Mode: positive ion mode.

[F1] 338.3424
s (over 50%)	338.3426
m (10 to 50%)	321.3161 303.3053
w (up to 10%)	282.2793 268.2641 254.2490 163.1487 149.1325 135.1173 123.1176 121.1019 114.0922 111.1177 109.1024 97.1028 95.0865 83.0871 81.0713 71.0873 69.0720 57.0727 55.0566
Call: The ion is C22H44NO+. Likely class: Fatty Acyls. Elutes at 267 s.
Peaks:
95.0865 C7H11+
109.1024 C8H13+
111.1177 C8H15+
114.0922 C6H12NO+
121.1019 C9H13+
123.1176 C9H15+
135.1173 C10H15+
149.1325 C11H17+
163.1487 C12H19+
254.2490 C16H32NO+ (C6H12 lost)
268.2641 C17H34NO+ (C5H10 lost)
282.2793 C18H36NO+ (C4H8 lost)
303.3053 C22H39+ (H2O + NH3 lost)
321.3161 C22H41O+ (NH3 lost)
338.3426 C22H44NO+ (precursor)

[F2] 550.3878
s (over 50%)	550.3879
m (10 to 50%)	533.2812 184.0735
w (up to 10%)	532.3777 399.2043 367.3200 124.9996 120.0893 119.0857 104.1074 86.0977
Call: lysophosphatidylcholine; LPC 20:1; C28H56NO7P; [M+H]+. Elutes at 147 s.
Peaks:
104.1074 C5H14NO+
119.0857 C9H11+
124.9996 C2H6O4P+
184.0735 C5H15NO4P+
367.3200 C23H43O3+
532.3777 C28H55NO6P+ (H2O lost)
550.3879 C28H57NO7P+ (precursor)

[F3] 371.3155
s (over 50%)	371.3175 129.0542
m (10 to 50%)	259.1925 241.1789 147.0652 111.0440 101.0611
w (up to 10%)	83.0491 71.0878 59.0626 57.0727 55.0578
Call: Di(2-ethylhexyl) adipate, C22H42O4, [M+H]+, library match (level 2). SMILES C(CCCC(=O)OCC(CC)CCCC)C(=O)OCC(CC)CCCC. Class: Fatty Acyls. Elutes at 249 s.
Peaks:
83.0491 C5H7O+
111.0440 C6H7O2+
129.0542 C6H9O3+
147.0652 C6H11O4+
241.1789 C14H25O3+
259.1925 C14H27O4+
371.3175 C22H43O4+ (precursor)

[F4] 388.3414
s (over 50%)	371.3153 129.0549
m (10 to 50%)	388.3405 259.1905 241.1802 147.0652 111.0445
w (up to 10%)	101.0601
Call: The ion is C22H46NO4+. Likely class: Fatty Acyls. Elutes at 249 s.
Peaks:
101.0601 C5H9O2+
111.0445 C6H7O2+
129.0549 C6H9O3+
147.0652 C6H11O4+
259.1905 C14H27O4+
371.3153 C22H43O4+ (NH3 lost)
388.3405 C22H46NO4+ (precursor)

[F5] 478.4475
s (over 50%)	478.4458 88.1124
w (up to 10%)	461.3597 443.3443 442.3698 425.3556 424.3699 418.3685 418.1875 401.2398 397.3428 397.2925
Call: Unassigned. Elutes at 157 s.

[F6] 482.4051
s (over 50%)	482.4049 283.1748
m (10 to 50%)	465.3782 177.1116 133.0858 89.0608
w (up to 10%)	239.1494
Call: C25H56NO7+; most likely C25H52O7 as [M+NH4]+. No structure assigned. Likely class: Organooxygen compounds. Elutes at 121 s.
Structure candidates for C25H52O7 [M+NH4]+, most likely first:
0.22 CCCCCCCCCCCCCOCCOCCOCCOCCOCCOCCO
0.10 CCCCCCCCCCCC(C)OCCOCCOCCOCCOCCOCCO (in silico)
0.68 not listed
Peaks:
283.1748 C12H27O7+
465.3782 C25H53O7+ (NH3 lost)
482.4049 C25H56NO7+ (precursor)

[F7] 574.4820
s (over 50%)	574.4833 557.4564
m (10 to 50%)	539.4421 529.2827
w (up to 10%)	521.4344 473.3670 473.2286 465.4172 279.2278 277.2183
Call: The ion is C36H64NO4+. Elutes at 235 s.
Peaks:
277.2183 C18H29O2+
521.4344 C36H57O2+ (2 H2O + NH3 lost)
557.4564 C36H61O4+ (NH3 lost)
574.4833 C36H64NO4+ (precursor)

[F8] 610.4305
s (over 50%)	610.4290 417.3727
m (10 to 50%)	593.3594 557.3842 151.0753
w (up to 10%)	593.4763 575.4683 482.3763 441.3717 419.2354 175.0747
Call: C34H60NO8+; most likely C34H56O8 as [M+NH4]+. No structure assigned. Likely class: Prenol lipids. Elutes at 184 s.
Structure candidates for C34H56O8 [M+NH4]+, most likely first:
0.19 Cc1c(OC2OC(C(=O)O)C(O)C(O)C2O)cc2c(c1C)OC(C)(CCCC(C)CCCC(C)CCCC(C)C)CC2 (in silico)
0.81 not listed
Peaks:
151.0753 C9H11O2+
417.3727 C28H49O2+
441.3717 C30H49O2+
482.3763 C32H50O3+•
557.3842 C34H53O6+ (2 H2O + NH3 lost)
610.4290 C34H60NO8+ (precursor)

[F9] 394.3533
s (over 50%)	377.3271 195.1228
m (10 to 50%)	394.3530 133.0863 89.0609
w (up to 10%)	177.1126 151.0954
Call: C21H48NO5+; most likely C21H44O5 as [M+NH4]+. No structure assigned. Likely class: Organooxygen compounds. Elutes at 129 s.
Structure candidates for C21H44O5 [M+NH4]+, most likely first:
0.26 2-[2-[2-(2-tridecoxyethoxy)ethoxy]ethoxy]ethanol, CCCCCCCCCCCCCOCCOCCOCCOCCO
0.03 2-[2-[2-[2-(11-methyldodecoxy)ethoxy]ethoxy]ethoxy]ethanol, CC(C)CCCCCCCCCCOCCOCCOCCOCCO
0.71 not listed
Peaks:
195.1228 C8H19O5+
377.3271 C21H45O5+ (NH3 lost)
394.3530 C21H48NO5+ (precursor)

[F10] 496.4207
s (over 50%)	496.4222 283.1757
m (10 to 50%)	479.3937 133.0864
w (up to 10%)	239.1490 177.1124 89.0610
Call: C26H58NO7+; most likely C26H54O7 as [M+NH4]+. No structure assigned. Likely class: Organooxygen compounds. Elutes at 145 s.
Structure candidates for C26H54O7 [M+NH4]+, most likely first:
0.30 3,6,9,12,15,18-Hexaoxadotriacontan-1-ol, CCCCCCCCCCCCCCOCCOCCOCCOCCOCCOCCO
0.07 CCCCCCCCCCCCC(C)OCCOCCOCCOCCOCCOCCO (in silico)
0.63 not listed
Peaks:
283.1757 C12H27O7+
479.3937 C26H55O7+ (NH3 lost)
496.4222 C26H58NO7+ (precursor)

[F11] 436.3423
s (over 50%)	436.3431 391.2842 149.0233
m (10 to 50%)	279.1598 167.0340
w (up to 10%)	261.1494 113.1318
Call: C26H46NO4+; most likely C26H42O4 as [M+NH4]+. No structure assigned. Likely class: Benzene and substituted derivatives. Elutes at 237 s.
Peaks:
149.0233 C8H5O3+
167.0340 C8H7O4+
279.1598 C16H23O4+
391.2842 C24H39O4+ (C2H7N lost)
436.3431 C26H46NO4+ (precursor)

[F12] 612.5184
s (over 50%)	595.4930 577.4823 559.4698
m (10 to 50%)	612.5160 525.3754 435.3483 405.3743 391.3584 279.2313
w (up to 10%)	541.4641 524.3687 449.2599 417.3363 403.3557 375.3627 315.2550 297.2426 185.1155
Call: C36H70NO6+; most likely C36H66O6 as [M+NH4]+. No structure assigned. Elutes at 138 s.
Peaks:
279.2313 C18H31O2+
375.3627 C26H47O+
391.3584 C26H47O2+
405.3743 C27H49O2+
541.4641 C36H61O3+ (H9NO3 lost)
559.4698 C36H63O4+ (2 H2O + NH3 lost)
577.4823 C36H65O5+ (H2O + NH3 lost)
595.4930 C36H67O6+ (NH3 lost)
612.5160 C36H70NO6+ (precursor)

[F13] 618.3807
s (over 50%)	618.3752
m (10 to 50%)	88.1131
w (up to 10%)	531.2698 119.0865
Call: No annotation. Elutes at 158 s.

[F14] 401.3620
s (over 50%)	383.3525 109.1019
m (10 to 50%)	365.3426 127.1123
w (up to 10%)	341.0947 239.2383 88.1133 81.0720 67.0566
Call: C24H49O4+; most likely C24H48O4 as [M+H]+. No structure assigned. Likely class: Fatty Acyls. Elutes at 216 s.
Peaks:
109.1019 C8H13+
127.1123 C8H15O+
239.2383 C16H31O+
365.3426 C24H45O2+ (2 H2O lost)
383.3525 C24H47O3+ (H2O lost)

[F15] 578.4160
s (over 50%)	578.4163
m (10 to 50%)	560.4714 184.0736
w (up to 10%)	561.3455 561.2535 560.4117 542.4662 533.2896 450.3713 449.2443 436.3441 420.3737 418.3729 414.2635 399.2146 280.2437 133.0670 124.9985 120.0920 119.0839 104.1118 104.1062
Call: lysophosphatidylcholine; LPC 22:1; C30H60NO7P; [M+H]+. Elutes at 202 s.
Peaks:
104.1062 C5H14NO+
184.0736 C5H15NO4P+
414.2635 C18H41NO7P+
450.3713 C24H53NO4P+
560.4117 C30H59NO6P+ (H2O lost)
578.4163 C30H61NO7P+ (precursor)

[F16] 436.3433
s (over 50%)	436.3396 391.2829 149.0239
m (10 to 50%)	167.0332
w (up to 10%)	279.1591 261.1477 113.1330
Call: C26H46NO4+; most likely C26H42O4 as [M+NH4]+. No structure assigned. Likely class: Benzene and substituted derivatives. Elutes at 214 s.
Peaks:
149.0239 C8H5O3+
167.0332 C8H7O4+
279.1591 C16H23O4+
391.2829 C24H39O4+ (C2H7N lost)
436.3396 C26H46NO4+ (precursor)

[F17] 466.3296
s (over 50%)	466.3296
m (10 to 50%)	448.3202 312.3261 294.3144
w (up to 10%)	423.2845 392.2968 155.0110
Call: C23H49NO6P+; most likely C23H48NO6P as [M+H]+. No structure assigned. Likely class: Glycerophospholipids. Elutes at 170 s.
Peaks:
294.3144 C20H40N+
312.3261 C20H42NO+
448.3202 C23H47NO5P+ (H2O lost)
466.3296 C23H49NO6P+ (precursor)

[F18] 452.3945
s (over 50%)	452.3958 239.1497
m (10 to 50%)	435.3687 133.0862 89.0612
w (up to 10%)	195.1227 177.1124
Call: C24H54NO6+; most likely C24H50O6 as [M+NH4]+. No structure assigned. Likely class: Organooxygen compounds. Elutes at 152 s.
Structure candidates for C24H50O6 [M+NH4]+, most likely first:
0.43 CCCCCCCCCCCCCCOCCOCCOCCOCCOCCO
0.05 CCCCCCCCCCCCC(C)OCCOCCOCCOCCOCCO (in silico)
0.52 not listed
Peaks:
195.1227 C8H19O5+
239.1497 C10H23O6+
435.3687 C24H51O6+ (NH3 lost)
452.3958 C24H54NO6+ (precursor)

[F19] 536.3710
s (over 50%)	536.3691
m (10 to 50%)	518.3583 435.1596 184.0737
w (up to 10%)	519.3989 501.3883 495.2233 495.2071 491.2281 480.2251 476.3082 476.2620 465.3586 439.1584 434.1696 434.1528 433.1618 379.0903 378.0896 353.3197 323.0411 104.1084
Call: Fragments are those of a lysophosphatidylcholine. Mass fits LPC 19:1, C27H54NO7P, as [M+H]+. The chain is known only by its carbons and double bonds. Elutes at 124 s.
Peaks:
184.0737 C5H15NO4P+
353.3197 C26H41+
518.3583 C27H53NO6P+ (H2O lost)
536.3691 C27H55NO7P+ (precursor)

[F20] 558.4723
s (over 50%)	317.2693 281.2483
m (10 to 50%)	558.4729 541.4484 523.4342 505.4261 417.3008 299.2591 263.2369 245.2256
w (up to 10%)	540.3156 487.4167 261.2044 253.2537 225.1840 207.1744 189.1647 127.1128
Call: Tentative composition C32H64NO6+. Elutes at 113 s.
Peaks:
189.1647 C14H21+
207.1744 C14H23O+
225.1840 C14H25O2+
245.2256 C18H29+
263.2369 C18H31O+
281.2483 C18H33O2+
299.2591 C18H35O3+
317.2693 C18H37O4+
505.4261 C32H57O4+ (2 H2O + NH3 lost)
523.4342 C32H59O5+ (H2O + NH3 lost)
541.4484 C32H61O6+ (NH3 lost)
558.4729 C32H64NO6+ (precursor)

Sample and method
Organism: Homo sapiens
Clinical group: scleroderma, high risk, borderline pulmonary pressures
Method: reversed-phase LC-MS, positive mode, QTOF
Treatment: peak exercise
Material: plasma
Dataset: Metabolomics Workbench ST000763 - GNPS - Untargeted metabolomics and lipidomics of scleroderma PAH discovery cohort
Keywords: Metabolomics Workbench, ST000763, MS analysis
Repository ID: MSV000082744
